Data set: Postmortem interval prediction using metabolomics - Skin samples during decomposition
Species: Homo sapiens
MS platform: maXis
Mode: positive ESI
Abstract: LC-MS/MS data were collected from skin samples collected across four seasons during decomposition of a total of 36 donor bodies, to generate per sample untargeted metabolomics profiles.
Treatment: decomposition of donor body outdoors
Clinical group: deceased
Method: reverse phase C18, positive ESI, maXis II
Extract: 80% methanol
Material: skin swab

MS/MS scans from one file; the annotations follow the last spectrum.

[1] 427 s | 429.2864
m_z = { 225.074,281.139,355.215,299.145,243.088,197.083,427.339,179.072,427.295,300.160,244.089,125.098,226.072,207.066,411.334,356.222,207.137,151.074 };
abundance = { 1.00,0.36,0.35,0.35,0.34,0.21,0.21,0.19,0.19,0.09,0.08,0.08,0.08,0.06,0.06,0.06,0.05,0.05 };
label = ["C11H13O5+","","C19H31O6+","","C11H15O6+","","","C10H11O3+","","","","C8H13O+","","C11H11O4+","","","C13H19O2+",""]
[2] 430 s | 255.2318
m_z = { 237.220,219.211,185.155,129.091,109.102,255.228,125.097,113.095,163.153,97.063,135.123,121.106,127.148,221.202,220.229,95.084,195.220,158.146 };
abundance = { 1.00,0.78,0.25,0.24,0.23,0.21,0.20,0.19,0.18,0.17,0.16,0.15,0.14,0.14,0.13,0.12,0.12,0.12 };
label = ["C16H29O+","C16H27+","C11H21O2+","C7H13O2+","C8H13+","","C8H13O+","C7H13O+","","","","","C9H19+","","","C7H11+","",""]
[3] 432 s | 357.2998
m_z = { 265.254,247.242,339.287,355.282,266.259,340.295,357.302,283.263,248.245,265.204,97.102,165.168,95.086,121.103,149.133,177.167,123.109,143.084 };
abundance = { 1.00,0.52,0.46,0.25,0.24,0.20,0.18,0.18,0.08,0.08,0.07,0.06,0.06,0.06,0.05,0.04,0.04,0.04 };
label = ["C18H33O+","C18H31+","C21H39O3+","","","","C21H41O4+ precursor","C18H35O2+","","","C7H13+","","C7H11+","","C11H17+","","","C11H11+"]
[4] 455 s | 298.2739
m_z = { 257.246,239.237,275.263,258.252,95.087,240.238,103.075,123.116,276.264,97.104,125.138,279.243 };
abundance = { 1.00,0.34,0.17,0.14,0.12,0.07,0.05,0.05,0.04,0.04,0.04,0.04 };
label = ["C16H33O2+","C16H31O+","","","C7H11+","","C5H11O2+","C9H15+","","","",""]
[5] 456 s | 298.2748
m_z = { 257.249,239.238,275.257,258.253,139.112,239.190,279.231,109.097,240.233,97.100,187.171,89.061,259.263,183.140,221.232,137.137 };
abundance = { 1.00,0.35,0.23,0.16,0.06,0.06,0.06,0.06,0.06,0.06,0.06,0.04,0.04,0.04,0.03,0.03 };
label = ["C16H33O2+","C16H31O+","","","C9H15O+","","","","C15H30NO+","C7H13+","C11H23O2+","","C16H35O2+","","",""]
[6] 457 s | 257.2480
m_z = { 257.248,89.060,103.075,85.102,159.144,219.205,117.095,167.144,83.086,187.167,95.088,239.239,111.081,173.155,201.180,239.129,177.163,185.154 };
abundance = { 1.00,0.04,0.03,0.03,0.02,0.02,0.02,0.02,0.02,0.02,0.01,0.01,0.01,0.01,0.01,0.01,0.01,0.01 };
label = ["C16H33O2+ precursor","","C5H11O2+","C6H13+","","","","","C6H11+","C11H23O2+","","C16H31O+","C7H11O+","C10H21O2+","","","C13H21+","C11H21O2+"]

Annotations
1 (429.2864): Ion C23H41O7+, likely [M+H]+ of C23H40O7; structure open.
2 (255.2318): Ion formula C16H31O2+; adduct and structure open. Likely class: Lactones.
3 (357.2998): Ion C21H41O4+, likely [M+H]+ of C21H40O4; structure open. Likely class: Glycerolipids.
4 (298.2739): Ion formula C18H36NO2+; adduct and structure open.
5 (298.2748): Ion formula C18H36NO2+; adduct and structure open.
6 (257.2480): Ion formula C16H33O2+; adduct and structure open.
Chance of each structure for C16H32O2 [M+H]+: Methyl pentadecanoate, CCCCCCCCCCCCCCC(=O)OC: 0.15 | Palmitic acid, CCCCCCCCCCCCCCCC(=O)O: 0.04 | Ethyl myristate, CCCCCCCCCCCCCC(=O)OCC: 0.04 | 11,12-dimethyltetradecanoic acid, CCC(C)C(C)CCCCCCCCCC(=O)O: 0.03 | other: 0.74
